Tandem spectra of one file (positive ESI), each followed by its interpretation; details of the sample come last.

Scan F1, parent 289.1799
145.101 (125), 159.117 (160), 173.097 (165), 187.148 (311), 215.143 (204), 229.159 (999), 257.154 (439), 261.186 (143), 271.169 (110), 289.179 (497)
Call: Ion formula C18H25O3+; adduct and structure open. Confidence 1.00. tR 10.2 min.
Peak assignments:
- 145.101 C11H13+
- 159.117 C12H15+
- 173.097 C12H13O+
- 187.148 C14H19+
- 215.143 C15H19O+
- 229.159 C16H21O+
- 257.154 C17H21O2+
- 261.186 C17H25O2+
- 271.169 C18H23O2+
- 289.179 C18H25O3+ precursor

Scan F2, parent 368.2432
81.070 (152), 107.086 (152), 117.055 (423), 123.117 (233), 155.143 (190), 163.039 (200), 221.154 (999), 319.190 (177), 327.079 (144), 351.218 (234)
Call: Ion C20H34NO5+, likely [M+NH4]+ of C20H30O5; structure open. Confidence 0.97. tR 10.2 min.
Peak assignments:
- 81.070 C6H9+
- 107.086 C8H11+
- 117.055 C5H9O3+
- 123.117 C9H15+
- 155.143 C10H19O+
- 163.039 C9H7O3+
- 221.154 C14H21O2+
- 319.190 C19H27O4+

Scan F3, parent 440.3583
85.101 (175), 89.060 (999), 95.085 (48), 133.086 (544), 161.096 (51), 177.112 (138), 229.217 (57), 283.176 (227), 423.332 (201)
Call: Ion C22H50NO7+, likely [M+NH4]+ of C22H46O7; structure open. Likely class: Organooxygen compounds. Confidence 0.98. tR 10.2 min.
Peak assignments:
- 85.101 C6H13+
- 89.060 C4H9O2+
- 95.085 C7H11+
- 133.086 C6H13O3+
- 161.096 C11H13O+
- 177.112 C8H17O4+
- 229.217 C14H29O2+
- 283.176 C12H27O7+
- 423.332 C22H47O7+
Possible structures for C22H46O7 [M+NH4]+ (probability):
- CCCCCCCCCCOCCOCCOCCOCCOCCOCCO, p=0.44
- CC(C)CCCCCCCOCCOCCOCCOCCOCCOCCO, p=0.05
- something else, p=0.51

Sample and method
Source given for the study: Ocean Environmental Samples
Mass spectrometer: Q Exactive
Method: Q Exactive LC-MS
Title: 220420 PlumesBlooms EnvMetabOrbi
Accession: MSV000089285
